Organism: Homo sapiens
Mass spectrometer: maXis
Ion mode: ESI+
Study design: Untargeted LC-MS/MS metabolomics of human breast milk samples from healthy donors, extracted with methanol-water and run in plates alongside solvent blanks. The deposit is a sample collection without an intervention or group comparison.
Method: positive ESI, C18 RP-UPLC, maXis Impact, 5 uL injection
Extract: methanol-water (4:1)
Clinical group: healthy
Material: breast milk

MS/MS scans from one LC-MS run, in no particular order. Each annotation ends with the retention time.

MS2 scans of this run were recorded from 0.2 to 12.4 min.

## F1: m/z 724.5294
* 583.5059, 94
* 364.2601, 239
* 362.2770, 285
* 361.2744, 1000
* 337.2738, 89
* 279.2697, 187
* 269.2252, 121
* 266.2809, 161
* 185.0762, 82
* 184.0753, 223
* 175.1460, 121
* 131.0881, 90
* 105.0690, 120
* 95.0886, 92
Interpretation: The ion is C41H75NO7P+. Class: Glycerophospholipids. Confidence 1.00. Observed at 9.12 min.
Assigned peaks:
  105.0690 = C8H9+
  184.0753 = C12H10NO+
  269.2252 = C20H29+
  337.2738 = C21H37O3+
  361.2744 = C23H37O3+
  364.2601 = C18H39NO4P+
  583.5059 = C39H67O3+

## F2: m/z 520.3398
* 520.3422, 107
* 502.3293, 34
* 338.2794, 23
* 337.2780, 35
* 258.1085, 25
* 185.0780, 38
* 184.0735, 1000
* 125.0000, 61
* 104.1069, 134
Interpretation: LPC 18:2, C26H50NO7P, [M+H]+; lysophosphatidylcholine by its class-specific fragments. Observed at 6.33 min.
Assigned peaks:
  104.1069 = C5H14NO+
  125.0000 = C2H6O4P+
  184.0735 = C5H15NO4P+
  520.3422 = precursor

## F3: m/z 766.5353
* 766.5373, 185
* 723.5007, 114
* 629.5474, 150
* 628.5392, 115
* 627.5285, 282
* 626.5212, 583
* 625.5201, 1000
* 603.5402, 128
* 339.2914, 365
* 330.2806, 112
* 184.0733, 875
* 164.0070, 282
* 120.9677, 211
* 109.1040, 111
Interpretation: The ion is C43H77NO8P+. Class: Glycerophospholipids. Confidence 0.96. Observed at 8.96 min.
Assigned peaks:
  120.9677 = C2H2O4P+
  184.0733 = C5H15NO4P+
  339.2914 = C24H37N+•
  625.5201 = C41H69O4+
  629.5474 = C41H73O4+
  766.5373 = precursor

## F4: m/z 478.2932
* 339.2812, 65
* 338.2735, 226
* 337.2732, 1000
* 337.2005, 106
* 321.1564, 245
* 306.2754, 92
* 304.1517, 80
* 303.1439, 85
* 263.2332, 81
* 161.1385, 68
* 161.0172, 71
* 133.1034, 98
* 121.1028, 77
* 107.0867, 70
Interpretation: lysophosphatidylethanolamine; LPE 18:2; C23H44NO7P; [M+H]+. Observed at 6.19 min.
Assigned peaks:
  304.1517 = C10H27NO7P+
  337.2732 = C21H37O3+

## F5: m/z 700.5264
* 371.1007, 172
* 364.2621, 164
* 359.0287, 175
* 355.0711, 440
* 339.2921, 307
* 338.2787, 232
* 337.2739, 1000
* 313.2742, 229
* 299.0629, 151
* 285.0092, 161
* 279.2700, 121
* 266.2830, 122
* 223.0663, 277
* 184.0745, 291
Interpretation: Likely formula C39H74NO7P ([M+H]+, ion C39H75NO7P+). Class: Glycerophospholipids. Confidence 0.90. Observed at 9.55 min.
Assigned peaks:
  184.0745 = C12H10NO+
  266.2830 = C18H36N+
  313.2742 = C19H37O3+
  337.2739 = C21H37O3+
  339.2921 = C24H37N+•

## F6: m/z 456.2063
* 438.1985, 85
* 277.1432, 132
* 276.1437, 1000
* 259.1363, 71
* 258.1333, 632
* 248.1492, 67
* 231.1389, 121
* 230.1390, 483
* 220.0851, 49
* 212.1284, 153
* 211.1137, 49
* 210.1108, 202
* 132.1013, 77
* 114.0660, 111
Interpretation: Likely formula C18H33NO12 ([M+H]+, ion C18H34NO12+). Confidence 0.96. Observed at 0.38 min.
Chance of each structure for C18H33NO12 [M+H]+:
  CC(C)CC(NCC1(O)OCC(O)C(OC2OC(CO)C(O)C(O)C2O)C1O)C(=O)O: 0.23
  CC(C)CC(NCC1(O)OC(CO)C(OC2OC(CO)C(O)C(O)C2O)C1O)C(=O)O: 0.13
  other: 0.64
Assigned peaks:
  132.1013 = C6H14NO2+
  212.1284 = C11H18NO3+
  230.1390 = C11H20NO4+
  248.1492 = C11H22NO5+
  258.1333 = C12H20NO5+
  276.1437 = C12H22NO6+
  277.1432 = C16H21O4+

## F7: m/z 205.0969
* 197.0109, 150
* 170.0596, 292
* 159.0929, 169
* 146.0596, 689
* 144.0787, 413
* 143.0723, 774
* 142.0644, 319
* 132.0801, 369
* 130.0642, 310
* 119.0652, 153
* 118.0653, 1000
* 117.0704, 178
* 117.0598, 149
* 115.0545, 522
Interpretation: Putatively Tryptophan (C11H12N2O2, [M+H]+): NC(Cc1c[nH]c2ccccc12)C(=O)O Regioisomers cannot be ruled out by MS2. (Organoheterocyclic compounds / Indoles and derivatives). Observed at 0.90 min.
Assigned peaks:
  115.0545 = C9H7+ (C2H6N2O2 lost)
  117.0704 = C9H9+ (C2H4N2O2 lost)
  118.0653 = C8H8N+ from *c1c[nH]c2ccccc12
  130.0642 = C9H8N+ indolylmethyl (quinolinium)
  132.0801 = C9H10N+ from *Cc1c[nH]c2ccccc12
  142.0644 = C10H8N+ (CH5NO2 lost)
  143.0723 = C10H9N+•
  146.0596 = C9H8NO+ (C2H5NO lost)
  170.0596 = C11H8NO+ (H2O + NH3 lost)

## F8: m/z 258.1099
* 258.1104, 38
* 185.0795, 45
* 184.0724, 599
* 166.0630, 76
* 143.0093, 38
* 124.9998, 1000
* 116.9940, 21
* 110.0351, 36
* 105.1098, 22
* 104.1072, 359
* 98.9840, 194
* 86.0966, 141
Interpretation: C8H20NO6P, seen as [M+H]+. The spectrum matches Glycero-3-phosphocholine, C[N+](C)(C)CCOP(=O)([O-])OCC(O)CO (MSI level 2). Stereochemistry is not determined. Class: Lipids and lipid-like molecules > Glycerophospholipids. Observed at 0.31 min.
Assigned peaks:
  86.0966 = C5H12N+
  98.9840 = H4O4P+
  104.1072 = C5H14NO+ choline
  124.9998 = C2H6O4P+
  166.0630 = C5H13NO3P+ from *P(=O)([O-])OCC[N+](C)(C)C
  184.0724 = C5H15NO4P+ phosphocholine head group
  258.1104 = precursor

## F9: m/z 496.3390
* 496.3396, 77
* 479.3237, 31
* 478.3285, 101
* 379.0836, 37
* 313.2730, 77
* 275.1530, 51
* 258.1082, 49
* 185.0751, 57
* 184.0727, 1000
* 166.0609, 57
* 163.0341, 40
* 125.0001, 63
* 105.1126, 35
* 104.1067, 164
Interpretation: Level 3: LPC 16:0 | C24H50NO7P | [M+H]+. Observed at 6.54 min.
Assigned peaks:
  104.1067 = C5H14NO+
  125.0001 = C2H6O4P+
  184.0727 = C5H15NO4P+
  258.1082 = C8H21NO6P+
  313.2730 = C19H37O3+
  478.3285 = C24H49NO6P+ (H2O lost)
  496.3396 = precursor

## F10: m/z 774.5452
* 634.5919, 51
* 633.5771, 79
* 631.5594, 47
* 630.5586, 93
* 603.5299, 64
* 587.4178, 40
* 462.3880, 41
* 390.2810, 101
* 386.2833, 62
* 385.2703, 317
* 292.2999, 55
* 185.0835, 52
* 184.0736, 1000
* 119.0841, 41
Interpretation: Tentative composition C45H77NO7P+. Class: Glycerophospholipids. Confidence 0.76. Observed at 8.83 min.
Assigned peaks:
  184.0736 = C5H15NO4P+
  292.2999 = C20H38N+
  385.2703 = C18H42O6P+
  386.2833 = C28H36N+
  630.5586 = C44H72NO+
  634.5919 = C44H76NO+

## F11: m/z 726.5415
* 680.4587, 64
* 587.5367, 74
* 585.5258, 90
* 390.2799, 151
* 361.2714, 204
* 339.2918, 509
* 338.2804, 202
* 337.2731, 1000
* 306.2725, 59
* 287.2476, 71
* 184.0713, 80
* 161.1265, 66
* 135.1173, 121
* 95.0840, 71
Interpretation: The ion is C41H77NO7P+. Confidence 1.00. Observed at 9.69 min.
Assigned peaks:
  135.1173 = C10H15+
  337.2731 = C21H37O3+
  338.2804 = C17H41NO3P+
  339.2918 = C24H37N+•
  361.2714 = C23H37O3+
  390.2799 = C27H36NO+
  585.5258 = C39H69O3+
  587.5367 = C39H71O3+

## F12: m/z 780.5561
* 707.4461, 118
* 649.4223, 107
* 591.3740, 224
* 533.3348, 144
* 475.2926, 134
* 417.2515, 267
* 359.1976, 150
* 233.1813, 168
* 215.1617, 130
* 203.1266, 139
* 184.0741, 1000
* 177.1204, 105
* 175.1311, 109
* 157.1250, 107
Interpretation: [M+H]+ of PC 36:5, C44H78NO8P (rule-based lipid annotation). Sum composition; the individual chains are not resolved. Observed at 9.88 min.
Assigned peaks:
  203.1266 = C10H19O4+
  359.1976 = C18H32O5P+
  417.2515 = C24H35NO5+•
  649.4223 = C37H62O7P+

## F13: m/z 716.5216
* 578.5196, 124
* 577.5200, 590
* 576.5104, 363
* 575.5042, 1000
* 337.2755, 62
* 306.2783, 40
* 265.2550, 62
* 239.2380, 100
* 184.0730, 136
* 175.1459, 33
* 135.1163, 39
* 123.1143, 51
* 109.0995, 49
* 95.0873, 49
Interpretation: The ion is C39H75NO8P+. Class: Glycerophospholipids. Confidence 1.00. Observed at 8.98 min.
Assigned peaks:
  184.0730 = C5H15NO4P+
  575.5042 = C37H67O4+
  577.5200 = C37H69O4+

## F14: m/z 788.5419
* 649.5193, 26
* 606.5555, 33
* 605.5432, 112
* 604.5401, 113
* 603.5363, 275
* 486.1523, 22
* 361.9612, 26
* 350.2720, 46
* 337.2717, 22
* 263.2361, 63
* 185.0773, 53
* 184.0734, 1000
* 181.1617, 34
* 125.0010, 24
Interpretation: Likely formula C42H78NO10P ([M+H]+, ion C42H79NO10P+). Class: Glycerophospholipids. Confidence 0.96. Observed at 7.52 min.
Assigned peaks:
  184.0734 = C5H15NO4P+
  263.2361 = C18H31O+
  603.5363 = C39H71O4+

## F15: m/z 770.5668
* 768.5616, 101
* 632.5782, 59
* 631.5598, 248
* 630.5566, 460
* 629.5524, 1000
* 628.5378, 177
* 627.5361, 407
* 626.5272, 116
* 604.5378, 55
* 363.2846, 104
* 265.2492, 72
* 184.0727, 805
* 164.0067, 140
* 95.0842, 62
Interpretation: The ion is C43H81NO8P+. Class: Glycerophospholipids. Confidence 0.99. Observed at 9.40 min.
Assigned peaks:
  184.0727 = C5H15NO4P+
  626.5272 = C37H73NO4P+
  627.5361 = C41H71O4+
  629.5524 = C41H73O4+

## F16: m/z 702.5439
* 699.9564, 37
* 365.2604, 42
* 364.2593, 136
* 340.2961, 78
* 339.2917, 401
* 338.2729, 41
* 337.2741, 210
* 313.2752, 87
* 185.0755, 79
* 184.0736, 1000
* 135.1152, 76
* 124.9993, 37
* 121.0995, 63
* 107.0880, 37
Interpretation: The ion is C39H77NO7P+. Class: Glycerophospholipids. Confidence 0.96. Observed at 9.46 min.
Assigned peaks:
  184.0736 = C5H15NO4P+
  337.2741 = C21H37O3+
  339.2917 = C24H37N+•
  364.2593 = C18H39NO4P+

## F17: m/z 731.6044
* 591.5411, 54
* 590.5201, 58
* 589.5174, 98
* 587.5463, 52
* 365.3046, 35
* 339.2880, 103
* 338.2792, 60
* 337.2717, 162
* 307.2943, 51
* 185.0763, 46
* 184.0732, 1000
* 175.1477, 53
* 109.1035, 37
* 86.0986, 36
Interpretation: sphingomyelin; SM 36:1;O2; C41H83N2O6P; [M+H]+. Sum composition; the individual chains are not resolved. Observed at 9.84 min.
Assigned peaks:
  175.1477 = C13H19+
  184.0732 = C5H15NO4P+
  337.2717 = C21H37O3+
  339.2880 = C21H39O3+

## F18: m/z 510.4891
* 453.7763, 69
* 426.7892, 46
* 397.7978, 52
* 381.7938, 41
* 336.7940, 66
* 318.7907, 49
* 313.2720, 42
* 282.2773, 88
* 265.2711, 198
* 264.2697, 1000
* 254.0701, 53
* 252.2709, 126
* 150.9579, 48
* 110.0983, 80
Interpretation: Level 3: Cer 18:1;O2/14:0 | C32H63NO3 | [M+H]+. Observed at 10.20 min.
Assigned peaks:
  282.2773 = C18H36NO+
  313.2720 = C19H37O3+

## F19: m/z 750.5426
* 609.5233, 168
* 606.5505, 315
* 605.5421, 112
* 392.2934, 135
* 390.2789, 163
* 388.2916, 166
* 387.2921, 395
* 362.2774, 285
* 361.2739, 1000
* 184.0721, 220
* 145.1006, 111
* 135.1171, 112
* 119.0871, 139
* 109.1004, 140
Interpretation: The ion is C43H77NO7P+. Confidence 0.94. Observed at 9.31 min.
Assigned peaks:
  109.1004 = C8H13+
  135.1171 = C10H15+
  145.1006 = C11H13+
  184.0721 = C5H15NO4P+
  361.2739 = C23H37O3+
  387.2921 = C28H37N+•
  390.2789 = C27H36NO+
  609.5233 = C41H69O3+

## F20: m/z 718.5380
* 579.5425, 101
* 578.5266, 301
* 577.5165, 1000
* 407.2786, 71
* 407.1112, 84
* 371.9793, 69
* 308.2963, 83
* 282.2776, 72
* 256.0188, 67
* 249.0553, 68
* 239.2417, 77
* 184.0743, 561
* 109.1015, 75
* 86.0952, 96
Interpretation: The ion is C39H77NO8P+. Class: Glycerophospholipids. Confidence 1.00. Observed at 7.47 min.
Assigned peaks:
  109.1015 = C8H13+
  282.2776 = C18H36NO+
  577.5165 = C37H69O4+
  578.5266 = C33H73NO4P+

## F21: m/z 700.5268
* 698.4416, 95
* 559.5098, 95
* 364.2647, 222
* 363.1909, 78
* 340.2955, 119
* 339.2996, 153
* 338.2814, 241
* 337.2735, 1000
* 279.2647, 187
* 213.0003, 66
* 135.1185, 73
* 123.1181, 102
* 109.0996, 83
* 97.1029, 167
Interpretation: Likely formula C39H74NO7P ([M+H]+, ion C39H75NO7P+). Confidence 0.98. Observed at 10.10 min.
Assigned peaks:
  337.2735 = C21H37O3+
  338.2814 = C17H41NO3P+
  363.1909 = C17H32O6P+
  364.2647 = C25H34NO+
  559.5098 = C37H67O3+

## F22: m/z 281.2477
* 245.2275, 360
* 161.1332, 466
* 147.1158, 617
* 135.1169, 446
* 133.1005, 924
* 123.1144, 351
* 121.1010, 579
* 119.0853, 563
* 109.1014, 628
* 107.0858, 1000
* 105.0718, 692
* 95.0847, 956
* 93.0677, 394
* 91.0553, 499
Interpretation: The ion is C18H33O2+. Class: Fatty Acyls. Confidence 1.00. Observed at 8.09 min.
Assigned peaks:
  95.0847 = C7H11+
  107.0858 = C8H11+
  109.1014 = C8H13+
  119.0853 = C9H11+
  121.1010 = C9H13+
  133.1005 = C10H13+
  135.1169 = C10H15+
  147.1158 = C11H15+

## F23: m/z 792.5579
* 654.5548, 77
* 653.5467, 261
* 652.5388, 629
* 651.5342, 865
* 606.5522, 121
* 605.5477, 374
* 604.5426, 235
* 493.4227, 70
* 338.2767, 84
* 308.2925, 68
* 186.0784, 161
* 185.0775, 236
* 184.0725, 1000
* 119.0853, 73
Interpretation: The ion is C45H79NO8P+. Class: Glycerophospholipids. Confidence 0.97. Observed at 9.56 min.
Assigned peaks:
  119.0853 = C9H11+
  184.0725 = C5H15NO4P+
  308.2925 = C20H38NO+
  493.4227 = C31H57O4+
  605.5477 = C39H73O4+
  651.5342 = C43H71O4+
  653.5467 = C43H73O4+

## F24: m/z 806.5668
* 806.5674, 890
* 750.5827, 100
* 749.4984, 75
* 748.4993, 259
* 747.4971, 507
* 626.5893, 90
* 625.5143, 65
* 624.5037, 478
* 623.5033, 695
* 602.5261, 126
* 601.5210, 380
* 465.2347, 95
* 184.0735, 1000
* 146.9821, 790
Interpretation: Likely formula C46H80NO8P ([M+H]+, ion C46H81NO8P+). Class: Glycerophospholipids. Confidence 0.90. Observed at 8.51 min.
Assigned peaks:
  184.0735 = C5H15NO4P+
  623.5033 = C41H67O4+
  625.5143 = C34H74O7P+
  747.4971 = C43H72O8P+ (C3H9N lost)
  748.4993 = C43H73O8P+•
  806.5674 = precursor
